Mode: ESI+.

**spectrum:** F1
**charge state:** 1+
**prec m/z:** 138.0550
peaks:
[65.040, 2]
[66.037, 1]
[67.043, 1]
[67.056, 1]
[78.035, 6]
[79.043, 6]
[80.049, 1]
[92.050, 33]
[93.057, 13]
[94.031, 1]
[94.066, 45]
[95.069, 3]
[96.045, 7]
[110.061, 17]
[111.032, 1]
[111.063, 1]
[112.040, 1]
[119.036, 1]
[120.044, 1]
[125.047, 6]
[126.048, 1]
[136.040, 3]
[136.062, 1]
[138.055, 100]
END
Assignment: Composition C7H8NO2+; not identified further. Elutes at 0.3 min.
Fragment ions: 138.055 precursor; 125.047 C6H7NO2+•; 110.061 C6H8NO+; 96.045 C5H6NO+; 94.066 C6H8N+; 93.057 C6H7N+•; 92.050 C6H6N+

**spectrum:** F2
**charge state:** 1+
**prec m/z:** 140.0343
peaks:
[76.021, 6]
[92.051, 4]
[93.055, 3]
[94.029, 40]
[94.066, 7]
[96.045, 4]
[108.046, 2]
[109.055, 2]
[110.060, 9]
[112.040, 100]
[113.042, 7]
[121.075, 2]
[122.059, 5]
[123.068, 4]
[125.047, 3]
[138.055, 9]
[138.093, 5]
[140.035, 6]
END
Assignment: Likely formula C6H5NO3 ([M+H]+, ion C6H6NO3+). Elutes at 0.3 min.
Fragment ions: 140.035 precursor; 112.040 C5H6NO2+; 96.045 C5H6NO+; 94.029 C5H4NO+

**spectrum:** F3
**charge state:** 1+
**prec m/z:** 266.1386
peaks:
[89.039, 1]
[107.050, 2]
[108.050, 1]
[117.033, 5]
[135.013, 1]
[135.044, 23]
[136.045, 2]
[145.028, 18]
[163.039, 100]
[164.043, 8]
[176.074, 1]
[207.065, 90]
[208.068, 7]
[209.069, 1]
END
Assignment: Putatively Caffeoylcholine (C14H20NO4, [M]+): C[N+](C)(C)CCOC(=O)C=Cc1ccc(O)c(O)c1 Isomers are not excluded. Elutes at 1.0 min.
Fragment ions: 207.065 C11H11O4+; 145.028 C9H5O2+; 135.044 C8H7O2+; 117.033 C8H5O+; 107.050 C7H7O+

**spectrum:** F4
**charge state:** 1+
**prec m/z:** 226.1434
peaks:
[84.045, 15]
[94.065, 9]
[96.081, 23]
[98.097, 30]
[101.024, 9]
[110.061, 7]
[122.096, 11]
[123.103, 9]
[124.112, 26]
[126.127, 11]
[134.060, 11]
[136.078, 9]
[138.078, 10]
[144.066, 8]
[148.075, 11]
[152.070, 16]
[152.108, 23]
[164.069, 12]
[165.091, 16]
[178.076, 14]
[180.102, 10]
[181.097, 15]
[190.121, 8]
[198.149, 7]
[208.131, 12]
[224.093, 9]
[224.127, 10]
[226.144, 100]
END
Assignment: Composition C12H20NO3+; not identified further. Elutes at 0.5 min.
Fragment ions: 226.144 precursor; 198.149 C11H20NO2+; 180.102 C10H14NO2+; 165.091 C10H13O2+; 152.108 C9H14NO+; 152.070 C8H10NO2+; 144.066 C6H10NO3+; 126.127 C8H16N+; 124.112 C8H14N+; 122.096 C8H12N+; 110.061 C6H8NO+; 98.097 C6H12N+; 96.081 C6H10N+; 94.065 C6H8N+; 84.045 C4H6NO+

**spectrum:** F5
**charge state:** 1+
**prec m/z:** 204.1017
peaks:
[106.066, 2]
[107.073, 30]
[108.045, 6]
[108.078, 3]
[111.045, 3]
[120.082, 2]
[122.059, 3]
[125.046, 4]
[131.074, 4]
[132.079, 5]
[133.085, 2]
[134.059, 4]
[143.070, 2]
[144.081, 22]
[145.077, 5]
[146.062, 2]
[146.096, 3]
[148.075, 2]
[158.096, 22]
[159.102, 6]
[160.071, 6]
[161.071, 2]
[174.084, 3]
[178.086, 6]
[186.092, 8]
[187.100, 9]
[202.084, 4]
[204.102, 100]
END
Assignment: Composition C12H14NO2+; not identified further. Elutes at 0.4 min.
Structure candidates for C12H13NO2 [M+H]+, most likely first: Cc1ccc(Cc2ccc(CO)o2)cn1 (in silico), p=11%; other, p=89%
Fragment ions: 204.102 precursor; 187.100 C12H13NO+•; 186.092 C12H12NO+; 178.086 C10H12NO2+; 158.096 C11H12N+; 148.075 C9H10NO+; 146.096 C10H12N+; 144.081 C10H10N+; 134.059 C8H8NO+; 131.074 C9H9N+•; 120.082 C8H10N+; 111.045 C6H7O2+; 108.045 C6H6NO+; 107.073 C7H9N+•; 106.066 C7H8N+

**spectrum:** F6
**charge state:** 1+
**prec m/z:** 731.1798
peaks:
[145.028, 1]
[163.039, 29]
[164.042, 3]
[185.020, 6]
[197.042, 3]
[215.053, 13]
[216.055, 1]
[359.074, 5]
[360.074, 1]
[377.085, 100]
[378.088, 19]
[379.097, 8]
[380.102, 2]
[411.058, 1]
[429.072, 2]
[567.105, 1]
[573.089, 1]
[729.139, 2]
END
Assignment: Composition C32H36NaO18+; not identified further. Likely class: Organooxygen compounds. Elutes at 0.8 min.
Fragment ions: 379.097 C25H15O4+; 377.085 C16H18NaO9+; 359.074 C16H16NaO8+; 215.053 C7H12NaO6+

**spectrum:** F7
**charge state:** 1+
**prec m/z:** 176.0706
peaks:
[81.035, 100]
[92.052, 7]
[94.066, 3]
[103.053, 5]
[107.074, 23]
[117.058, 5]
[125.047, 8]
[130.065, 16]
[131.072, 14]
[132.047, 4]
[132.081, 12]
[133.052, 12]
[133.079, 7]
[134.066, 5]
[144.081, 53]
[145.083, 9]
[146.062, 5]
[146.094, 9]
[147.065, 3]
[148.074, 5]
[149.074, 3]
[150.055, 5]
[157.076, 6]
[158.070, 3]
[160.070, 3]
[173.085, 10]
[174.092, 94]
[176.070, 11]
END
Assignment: Composition C10H10NO2+; not identified further. May be an in-source fragment. Elutes at 0.6 min.
Fragment ions: 176.070 precursor; 150.055 C8H8NO2+; 133.052 C8H7NO+•; 132.081 C9H10N+; 130.065 C9H8N+; 107.074 C7H9N+•; 81.035 C5H5O+

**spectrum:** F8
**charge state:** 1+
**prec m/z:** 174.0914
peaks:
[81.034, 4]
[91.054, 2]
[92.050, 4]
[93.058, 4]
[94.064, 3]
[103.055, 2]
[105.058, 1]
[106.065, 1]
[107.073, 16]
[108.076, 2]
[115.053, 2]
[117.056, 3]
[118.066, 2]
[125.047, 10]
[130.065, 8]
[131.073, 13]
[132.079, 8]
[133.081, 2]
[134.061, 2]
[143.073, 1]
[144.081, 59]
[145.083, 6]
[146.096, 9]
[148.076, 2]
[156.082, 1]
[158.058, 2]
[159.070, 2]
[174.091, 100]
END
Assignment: Composition C11H12NO+; not identified further. Elutes at 0.6 min.
Structure candidates, most likely first: C[n+]1cccc(Cc2ccco2)c1 as [M]+ (in silico), p=6%; 5-(furan-2-ylmethyl)-2-methylpyridine, Cc1ccc(Cc2ccco2)cn1 as [M+H]+, p=4%; other, p=90%
Fragment ions: 174.091 precursor; 146.096 C10H12N+; 144.081 C10H10N+; 131.073 C9H9N+•; 130.065 C9H8N+; 107.073 C7H9N+•; 92.050 C6H6N+; 81.034 C5H5O+

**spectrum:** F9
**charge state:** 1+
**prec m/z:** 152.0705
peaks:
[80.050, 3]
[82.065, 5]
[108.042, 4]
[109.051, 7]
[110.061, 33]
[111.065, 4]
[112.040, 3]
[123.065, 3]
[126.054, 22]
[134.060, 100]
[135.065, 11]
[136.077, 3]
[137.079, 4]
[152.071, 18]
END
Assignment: Likely formula C8H9NO2 ([M+H]+, ion C8H10NO2+). Elutes at 0.9 min.
Fragment ions: 152.071 precursor; 134.060 C8H8NO+; 110.061 C6H8NO+; 82.065 C5H8N+

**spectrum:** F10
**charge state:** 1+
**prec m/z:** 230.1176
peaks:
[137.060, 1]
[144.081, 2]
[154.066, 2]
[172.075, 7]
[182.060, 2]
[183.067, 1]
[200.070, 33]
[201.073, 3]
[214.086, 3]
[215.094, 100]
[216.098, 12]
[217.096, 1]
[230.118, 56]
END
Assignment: Likely formula C14H15NO2 ([M+H]+, ion C14H16NO2+). Elutes at 0.6 min.
Fragment ions: 230.118 precursor; 215.094 C13H13NO2+•; 200.070 C12H10NO2+

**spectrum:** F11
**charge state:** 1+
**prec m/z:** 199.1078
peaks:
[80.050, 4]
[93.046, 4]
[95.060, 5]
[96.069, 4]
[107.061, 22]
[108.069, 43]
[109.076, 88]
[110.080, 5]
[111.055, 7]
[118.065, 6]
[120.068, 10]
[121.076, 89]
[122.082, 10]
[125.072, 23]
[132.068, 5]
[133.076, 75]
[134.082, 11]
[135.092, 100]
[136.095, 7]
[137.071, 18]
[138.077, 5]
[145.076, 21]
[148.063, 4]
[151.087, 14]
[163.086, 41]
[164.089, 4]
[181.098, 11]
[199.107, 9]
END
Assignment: Likely formula C9H14N2O3 ([M+H]+, ion C9H15N2O3+). Elutes at 0.5 min.
Structure candidates for C9H14N2O3 [M+H]+, most likely first: 2-Methyl-3-(2',3',4'-trihydroxybutyl)pyrazine, Cc1nccnc1CC(O)C(O)CO, p=36%; 4-(6-methylpyrazin-2-yl)butane-1,2,3-triol, Cc1cncc(CC(O)C(O)CO)n1, p=17%; other, p=47%
Fragment ions: 199.107 precursor; 181.098 C9H13N2O2+; 163.086 C9H11N2O+; 151.087 C8H11N2O+; 145.076 C9H9N2+; 137.071 C7H9N2O+; 135.092 C8H11N2+; 133.076 C8H9N2+; 125.072 C6H9N2O+; 121.076 C7H9N2+; 118.065 C8H8N+; 111.055 C5H7N2O+; 109.076 C6H9N2+; 108.069 C6H8N2+•; 107.061 C6H7N2+; 95.060 C5H7N2+

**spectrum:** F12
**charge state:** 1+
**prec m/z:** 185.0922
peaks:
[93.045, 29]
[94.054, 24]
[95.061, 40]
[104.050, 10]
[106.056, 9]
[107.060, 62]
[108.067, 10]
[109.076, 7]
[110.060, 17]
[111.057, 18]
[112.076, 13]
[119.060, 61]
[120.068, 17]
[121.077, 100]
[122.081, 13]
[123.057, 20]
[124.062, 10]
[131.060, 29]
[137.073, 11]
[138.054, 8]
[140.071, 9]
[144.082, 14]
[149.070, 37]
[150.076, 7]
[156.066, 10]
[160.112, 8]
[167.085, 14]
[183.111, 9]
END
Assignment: Likely formula C8H12N2O3 ([M+H]+, ion C8H13N2O3+). Elutes at 0.3 min.
Structure candidates for C8H12N2O3 [M+H]+, most likely first: 4-pyrazin-2-ylbutane-1,2,3-triol, OCC(O)C(O)Cc1cnccn1, p=49%; 3-[3-(hydroxymethyl)pyrazin-2-yl]propane-1,2-diol, OCc1nccnc1CC(O)CO, p=4%; other, p=47%
Fragment ions: 156.066 C7H10NO3+; 140.071 C7H10NO2+; 138.054 C7H8NO2+; 131.060 C8H7N2+; 121.077 C7H9N2+; 120.068 C7H8N2+•; 119.060 C7H7N2+; 112.076 C6H10NO+; 110.060 C6H8NO+; 109.076 C6H9N2+; 108.067 C6H8N2+•; 107.060 C6H7N2+; 104.050 C7H6N+; 95.061 C5H7N2+; 93.045 C5H5N2+

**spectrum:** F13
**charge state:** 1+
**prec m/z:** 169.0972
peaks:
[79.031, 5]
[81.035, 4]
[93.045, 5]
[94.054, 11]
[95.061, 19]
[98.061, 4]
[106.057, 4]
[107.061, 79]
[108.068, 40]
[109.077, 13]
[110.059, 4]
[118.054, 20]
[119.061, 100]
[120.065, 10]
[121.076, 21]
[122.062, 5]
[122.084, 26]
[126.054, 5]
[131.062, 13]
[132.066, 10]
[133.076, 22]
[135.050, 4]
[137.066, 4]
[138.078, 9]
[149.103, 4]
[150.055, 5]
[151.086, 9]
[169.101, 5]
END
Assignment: Likely formula C8H12N2O2 ([M+H]+, ion C8H13N2O2+). Elutes at 0.5 min.
Structure candidates for C8H12N2O2 [M+H]+, most likely first: 2-[3-(2-hydroxyethyl)pyrazin-2-yl]ethanol, OCCc1nccnc1CCO, p=32%; other, p=68%
Fragment ions: 151.086 C8H11N2O+; 133.076 C8H9N2+; 122.084 C7H10N2+•; 121.076 C7H9N2+; 119.061 C7H7N2+; 118.054 C7H6N2+•; 110.059 C6H8NO+; 109.077 C6H9N2+; 108.068 C6H8N2+•; 107.061 C6H7N2+; 95.061 C5H7N2+; 93.045 C5H5N2+

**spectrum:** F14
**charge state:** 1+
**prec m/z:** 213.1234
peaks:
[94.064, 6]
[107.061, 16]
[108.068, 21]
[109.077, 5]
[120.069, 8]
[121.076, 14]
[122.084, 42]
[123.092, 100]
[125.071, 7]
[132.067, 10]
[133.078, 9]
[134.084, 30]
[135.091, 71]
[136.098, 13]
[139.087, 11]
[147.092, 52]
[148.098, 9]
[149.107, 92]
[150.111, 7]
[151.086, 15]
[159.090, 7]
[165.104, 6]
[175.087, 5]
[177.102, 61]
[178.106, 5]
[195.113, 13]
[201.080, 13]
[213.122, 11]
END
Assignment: Likely formula C10H16N2O3 ([M+H]+, ion C10H17N2O3+). Elutes at 0.9 min.
Structure candidates for C10H16N2O3 [M+H]+, most likely first: 4-(5,6-dimethylpyrazin-2-yl)butane-1,2,3-triol, Cc1ncc(CC(O)C(O)CO)nc1C, p=13%; Cc1cnc(C)c(CC(O)C(O)CO)n1 (in silico), p=6%; Cc1cnc(CC(O)C(O)CO)c(C)n1 (in silico), p=3%; other, p=78%
Fragment ions: 213.122 precursor; 195.113 C10H15N2O2+; 177.102 C10H13N2O+; 151.086 C8H11N2O+; 149.107 C9H13N2+; 147.092 C9H11N2+; 139.087 C7H11N2O+; 135.091 C8H11N2+; 134.084 C8H10N2+•; 125.071 C6H9N2O+; 123.092 C7H11N2+; 122.084 C7H10N2+•; 121.076 C7H9N2+; 109.077 C6H9N2+; 108.068 C6H8N2+•; 107.061 C6H7N2+; 94.064 C6H8N+

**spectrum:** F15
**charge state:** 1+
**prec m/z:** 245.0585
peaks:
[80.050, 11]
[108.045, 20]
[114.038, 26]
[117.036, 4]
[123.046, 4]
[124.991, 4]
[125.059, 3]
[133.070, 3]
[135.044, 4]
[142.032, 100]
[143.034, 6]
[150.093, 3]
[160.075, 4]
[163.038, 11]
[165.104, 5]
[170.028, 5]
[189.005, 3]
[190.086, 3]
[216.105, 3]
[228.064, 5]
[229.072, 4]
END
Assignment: Likely formula C9H12N2O4S ([M+H]+, ion C9H13N2O4S+). Likely class: Carboxylic acids and derivatives. Elutes at 0.9 min.
Structure candidates for C9H12N2O4S [M+H]+, most likely first: O=C(O)CNC(=O)C1CSC2CCC(=O)N21 (in silico), p=10%; O=C(O)CNC(=O)C12CCC(=O)N1CCS2 (in silico), p=5%; other, p=85%
Fragment ions: 170.028 C7H8NO2S+; 142.032 C6H8NOS+; 114.038 C5H8NS+; 108.045 C6H6NO+; 80.050 C5H6N+

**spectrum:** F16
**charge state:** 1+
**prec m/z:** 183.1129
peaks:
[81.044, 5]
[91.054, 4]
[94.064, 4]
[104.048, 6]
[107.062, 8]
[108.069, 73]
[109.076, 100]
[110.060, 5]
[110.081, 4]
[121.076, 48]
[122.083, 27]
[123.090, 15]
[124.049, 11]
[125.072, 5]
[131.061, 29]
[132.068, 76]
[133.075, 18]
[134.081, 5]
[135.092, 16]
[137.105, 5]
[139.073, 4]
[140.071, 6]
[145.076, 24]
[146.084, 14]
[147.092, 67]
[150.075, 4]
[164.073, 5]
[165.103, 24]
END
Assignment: Likely formula C9H14N2O2 ([M+H]+, ion C9H15N2O2+). Elutes at 0.9 min.
Fragment ions: 165.103 C9H13N2O+; 147.092 C9H11N2+; 146.084 C9H10N2+•; 140.071 C7H10NO2+; 135.092 C8H11N2+; 132.068 C8H8N2+•; 131.061 C8H7N2+; 122.083 C7H10N2+•; 121.076 C7H9N2+; 110.060 C6H8NO+; 109.076 C6H9N2+; 108.069 C6H8N2+•; 94.064 C6H8N+; 91.054 C7H7+; 81.044 C4H5N2+

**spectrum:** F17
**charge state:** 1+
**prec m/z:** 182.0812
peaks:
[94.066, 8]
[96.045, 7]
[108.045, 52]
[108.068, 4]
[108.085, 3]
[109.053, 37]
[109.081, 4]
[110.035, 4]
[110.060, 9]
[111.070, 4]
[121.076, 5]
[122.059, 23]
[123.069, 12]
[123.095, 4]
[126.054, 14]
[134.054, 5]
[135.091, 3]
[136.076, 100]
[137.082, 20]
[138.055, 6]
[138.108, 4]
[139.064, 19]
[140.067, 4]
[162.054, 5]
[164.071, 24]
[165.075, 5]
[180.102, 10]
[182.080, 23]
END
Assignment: Likely formula C9H11NO3 ([M+H]+, ion C9H12NO3+). Elutes at 0.4 min.
Fragment ions: 182.080 precursor; 164.071 C9H10NO2+; 139.064 C7H9NO2+•; 138.055 C7H8NO2+; 136.076 C8H10NO+; 126.054 C6H8NO2+; 110.060 C6H8NO+; 109.053 C6H7NO+•; 108.045 C6H6NO+; 96.045 C5H6NO+; 94.066 C6H8N+

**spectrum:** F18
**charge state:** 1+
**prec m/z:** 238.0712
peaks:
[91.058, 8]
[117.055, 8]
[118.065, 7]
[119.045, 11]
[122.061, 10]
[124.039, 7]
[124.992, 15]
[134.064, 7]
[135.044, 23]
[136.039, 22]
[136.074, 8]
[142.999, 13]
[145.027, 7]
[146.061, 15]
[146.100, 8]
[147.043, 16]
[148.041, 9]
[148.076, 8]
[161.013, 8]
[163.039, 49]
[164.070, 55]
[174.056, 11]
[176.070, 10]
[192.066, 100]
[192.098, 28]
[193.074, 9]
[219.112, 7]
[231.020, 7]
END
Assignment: Likely formula C11H11NO5 ([M+H]+, ion C11H12NO5+). Elutes at 0.7 min.
Fragment ions: 192.066 C10H10NO3+; 176.070 C10H10NO2+; 164.070 C9H10NO2+; 148.076 C9H10NO+; 147.043 C9H7O2+; 146.061 C9H8NO+; 136.039 C7H6NO2+; 135.044 C8H7O2+; 124.039 C6H6NO2+; 122.061 C7H8NO+; 118.065 C8H8N+; 117.055 C5H9O3+

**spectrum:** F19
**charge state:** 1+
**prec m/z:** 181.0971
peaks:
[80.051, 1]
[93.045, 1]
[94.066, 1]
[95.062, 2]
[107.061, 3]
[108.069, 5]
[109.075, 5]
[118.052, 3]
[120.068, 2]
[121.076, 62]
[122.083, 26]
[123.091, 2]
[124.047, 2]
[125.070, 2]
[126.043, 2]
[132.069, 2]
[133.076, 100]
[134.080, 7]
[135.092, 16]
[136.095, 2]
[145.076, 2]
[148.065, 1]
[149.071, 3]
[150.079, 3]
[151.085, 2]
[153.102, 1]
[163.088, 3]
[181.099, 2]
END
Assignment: Composition C9H13N2O2+; not identified further. Elutes at 1.0 min.
Fragment ions: 181.099 precursor; 135.092 C8H11N2+; 133.076 C8H9N2+; 122.083 C7H10N2+•; 121.076 C7H9N2+; 109.075 C6H9N2+

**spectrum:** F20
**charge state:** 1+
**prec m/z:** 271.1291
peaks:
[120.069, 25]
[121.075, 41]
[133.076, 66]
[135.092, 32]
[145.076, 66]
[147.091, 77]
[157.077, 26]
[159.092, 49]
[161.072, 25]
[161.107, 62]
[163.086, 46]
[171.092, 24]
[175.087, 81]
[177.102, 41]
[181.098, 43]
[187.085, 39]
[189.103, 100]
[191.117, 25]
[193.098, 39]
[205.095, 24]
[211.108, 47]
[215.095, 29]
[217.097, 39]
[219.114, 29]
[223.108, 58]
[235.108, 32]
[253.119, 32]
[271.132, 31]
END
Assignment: Likely formula C12H18N2O5 ([M+H]+, ion C12H19N2O5+). Elutes at 0.4 min.
Structure candidates, most likely first: OCC(O)C=Cc1cnc(CC(O)C(O)CO)cn1 as [M+H]+, p=43%; 4-[6-(2,3,4-trihydroxybutyl)pyrazin-2-yl]butane-1,2,3-triol, OCC(O)C(O)Cc1cncc(CC(O)C(O)CO)n1 as [M+H-H2O]+, p=6%; other, p=51%
Fragment ions: 253.119 C12H17N2O4+; 235.108 C12H15N2O3+; 223.108 C11H15N2O3+; 217.097 C12H13N2O2+; 211.108 C10H15N2O3+; 191.117 C11H15N2O+; 189.103 C11H13N2O+; 181.098 C9H13N2O2+; 177.102 C10H13N2O+; 175.087 C10H11N2O+; 171.092 C11H11N2+; 163.086 C9H11N2O+; 161.107 C10H13N2+; 159.092 C10H11N2+; 157.077 C10H9N2+; 147.091 C9H11N2+; 145.076 C9H9N2+; 135.092 C8H11N2+; 133.076 C8H9N2+; 120.069 C7H8N2+•

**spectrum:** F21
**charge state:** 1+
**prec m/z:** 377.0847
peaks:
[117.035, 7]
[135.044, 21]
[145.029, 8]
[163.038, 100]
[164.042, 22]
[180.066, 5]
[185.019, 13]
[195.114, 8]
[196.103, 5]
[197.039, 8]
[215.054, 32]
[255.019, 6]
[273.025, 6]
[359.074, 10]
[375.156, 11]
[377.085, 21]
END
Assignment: [M+Na]+ of C16H18O9: Chlorogenic Acid, O=C(C=Cc1ccc(O)c(O)c1)OC1CC(O)(C(=O)O)CC(O)C1O, or an isomer much like it. Elutes at 0.8 min.
Structure candidates for C16H18O9 [M+Na]+, most likely first: Chlorogenic Acid, O=C(C=Cc1ccc(O)c(O)c1)OC1CC(O)(C(=O)O)CC(O)C1O, p=48%; Cryptochlorogenic acid, O=C(C=Cc1ccc(O)c(O)c1)OC1C(O)CC(O)(C(=O)O)CC1O, p=13%; 1-Caffeoylquinic acid, O=C(C=Cc1ccc(O)c(O)c1)OC1(C(=O)O)CC(O)C(O)C(O)C1, p=5%; other, p=34%
Fragment ions: 377.085 precursor; 359.074 C16H16NaO8+; 273.025 C10H9O9+; 215.054 C9H11O6+; 145.029 C9H5O2+; 135.044 C8H7O2+

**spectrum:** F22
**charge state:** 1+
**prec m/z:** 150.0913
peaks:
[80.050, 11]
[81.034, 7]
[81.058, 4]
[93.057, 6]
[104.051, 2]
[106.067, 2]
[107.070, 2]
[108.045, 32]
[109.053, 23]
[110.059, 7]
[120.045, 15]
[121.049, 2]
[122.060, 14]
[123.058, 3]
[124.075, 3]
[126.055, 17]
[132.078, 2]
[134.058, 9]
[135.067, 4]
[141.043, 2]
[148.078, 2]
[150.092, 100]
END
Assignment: Composition C9H12NO+; not identified further. Elutes at 0.4 min.
Fragment ions: 150.092 precursor; 124.075 C7H10NO+; 122.060 C7H8NO+; 120.045 C7H6NO+; 109.053 C6H7NO+•; 108.045 C6H6NO+; 93.057 C6H7N+•; 81.034 C5H5O+; 80.050 C5H6N+

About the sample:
Source given for the study: food metagenome
Acquired on: maXis
Study design: Food and beverage samples (tea, coffee, tomato, meat, milk and yogurt) were profiled by untargeted LC-MS/MS as part of a FoodOmics class project. The design is mainly a survey of food types, with some time-course tomato samples.
Sample: extract: ethanol; material: coffee; method: C18 reversed-phase UHPLC, maXis Impact, positive mode
Study: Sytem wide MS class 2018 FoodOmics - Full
